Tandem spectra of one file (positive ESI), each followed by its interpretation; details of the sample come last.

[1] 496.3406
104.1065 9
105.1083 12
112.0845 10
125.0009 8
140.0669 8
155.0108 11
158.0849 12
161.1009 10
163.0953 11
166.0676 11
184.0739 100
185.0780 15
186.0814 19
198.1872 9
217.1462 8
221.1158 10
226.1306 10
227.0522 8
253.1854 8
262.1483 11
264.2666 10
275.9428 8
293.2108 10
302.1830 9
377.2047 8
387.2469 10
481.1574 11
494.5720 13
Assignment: Level 3: LPC 16:0 | C24H50NO7P | [M+H]+. Retention time: 6.6 min.
Peak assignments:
- 387.2469: C17H40O7P+
- 264.2666: C18H34N+
- 221.1158: C13H17O3+
- 184.0739: C5H15NO4P+
- 163.0953: C7H15O4+
- 155.0108: C3H8O5P+
- 125.0009: C2H6O4P+
- 104.1065: C5H14NO+

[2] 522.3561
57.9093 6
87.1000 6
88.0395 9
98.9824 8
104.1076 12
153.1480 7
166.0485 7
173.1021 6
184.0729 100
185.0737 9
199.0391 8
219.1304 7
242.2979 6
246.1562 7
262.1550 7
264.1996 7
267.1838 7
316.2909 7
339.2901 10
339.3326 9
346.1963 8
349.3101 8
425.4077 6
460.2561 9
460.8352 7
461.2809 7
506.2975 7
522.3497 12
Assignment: [M+H]+ of LPC 18:1, C26H52NO7P (rule-based lipid annotation). Double-bond position and branching are not determined. Retention time: 6.8 min.
Peak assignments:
- 522.3497: precursor
- 349.3101: C23H41O2+
- 346.1963: C13H33NO7P+
- 339.2901: C21H39O3+
- 262.1550: C12H25NO3P+
- 184.0729: C5H15NO4P+
- 166.0485: C8H8NO3+
- 104.1076: C5H14NO+
- 88.0395: C3H6NO2+

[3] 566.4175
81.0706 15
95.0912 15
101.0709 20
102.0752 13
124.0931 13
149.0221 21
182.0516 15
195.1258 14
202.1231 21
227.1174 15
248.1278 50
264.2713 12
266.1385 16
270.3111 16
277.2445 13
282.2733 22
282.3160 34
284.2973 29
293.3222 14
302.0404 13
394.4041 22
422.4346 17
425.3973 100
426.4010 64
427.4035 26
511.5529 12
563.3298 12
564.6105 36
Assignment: Level 3: LPE 24:0 | C29H60NO7P | [M+H]+. Retention time: 10.1 min.
Peak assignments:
- 425.3973: C27H53O3+
- 422.4346: C28H56NO+
- 394.4041: C26H52NO+
- 282.3160: C19H40N+
- 266.1385: C14H20NO4+
- 248.1278: C14H18NO3+
- 202.1231: C13H16NO+
- 195.1258: C11H17NO2+•
- 149.0221: C8H5O3+
- 81.0706: C6H9+

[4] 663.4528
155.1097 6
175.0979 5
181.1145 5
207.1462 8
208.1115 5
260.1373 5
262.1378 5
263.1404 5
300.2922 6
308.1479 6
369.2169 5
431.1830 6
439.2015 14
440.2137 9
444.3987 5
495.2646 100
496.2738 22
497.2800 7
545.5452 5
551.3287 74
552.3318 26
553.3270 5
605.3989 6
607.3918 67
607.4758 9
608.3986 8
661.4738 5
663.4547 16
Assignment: Formula C42H63O4P, ion [M+H]+. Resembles Tris(2,4-di-tert-butylphenyl)phosphate (CC(C)(C)c1ccc(OP(=O)(Oc2ccc(C(C)(C)C)cc2C(C)(C)C)Oc2ccc(C(C)(C)C)cc2C(C)(C)C)c(C(C)(C)C)c1) but not peak for peak; possibly an isomer. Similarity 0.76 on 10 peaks. Retention time: 10.5 min.
Peak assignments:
- 663.4547: precursor
- 607.3918: C38H56O4P+ (loss of C4H8)
- 551.3287: C34H48O4P+
- 496.2738: C30H41O4P+•
- 495.2646: C30H40O4P+
- 439.2015: C26H32O4P+

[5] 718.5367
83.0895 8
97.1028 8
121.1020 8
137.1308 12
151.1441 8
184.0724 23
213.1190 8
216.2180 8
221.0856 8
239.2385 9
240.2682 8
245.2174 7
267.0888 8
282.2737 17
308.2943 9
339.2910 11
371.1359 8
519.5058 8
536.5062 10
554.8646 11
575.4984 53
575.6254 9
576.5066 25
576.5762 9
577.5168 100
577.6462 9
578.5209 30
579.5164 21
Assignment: Ion formula C39H77NO8P+; adduct and structure open. Class: Glycerophospholipids. Confidence 0.98. Retention time: 10.9 min.
Peak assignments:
- 577.5168: C37H69O4+
- 576.5066: C33H71NO4P+
- 308.2943: C20H38NO+
- 240.2682: C16H34N+
- 184.0724: C5H15NO4P+
- 121.1020: C9H13+

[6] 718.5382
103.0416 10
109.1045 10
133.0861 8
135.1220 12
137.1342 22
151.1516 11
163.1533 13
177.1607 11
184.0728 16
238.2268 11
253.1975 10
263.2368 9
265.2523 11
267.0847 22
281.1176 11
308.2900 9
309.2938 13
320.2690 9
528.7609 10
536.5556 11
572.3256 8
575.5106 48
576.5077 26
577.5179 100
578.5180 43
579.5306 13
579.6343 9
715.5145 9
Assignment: Ion formula C39H77NO8P+; adduct and structure open. Class: Glycerophospholipids. Confidence 0.99. Retention time: 11.0 min.
Peak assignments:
- 579.5306: C37H71O4+
- 577.5179: C37H69O4+
- 576.5077: C33H71NO4P+
- 281.1176: C18H17O3+
- 265.2523: C18H33O+
- 263.2368: C18H31O+
- 184.0728: C5H15NO4P+
- 103.0416: C7H5N+•

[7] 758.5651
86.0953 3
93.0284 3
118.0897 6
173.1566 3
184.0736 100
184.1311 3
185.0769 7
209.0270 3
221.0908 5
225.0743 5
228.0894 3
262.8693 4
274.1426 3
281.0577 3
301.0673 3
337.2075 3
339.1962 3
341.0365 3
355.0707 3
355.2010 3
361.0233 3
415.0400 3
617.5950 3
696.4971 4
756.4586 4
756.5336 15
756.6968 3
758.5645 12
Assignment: PC 34:2, C42H80NO8P, [M+H]+; phosphatidylcholine by its class-specific fragments. Retention time: 11.8 min.
Peak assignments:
- 758.5645: precursor
- 225.0743: C11H13O5+
- 184.0736: C5H15NO4P+

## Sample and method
Species: Pseudomonas aeruginosa
Acquired on: maXis
Run details: treatment: no bicarbonate (control); strain: PACF09
Data set: Bicarbonate and Pseudomonas 3D
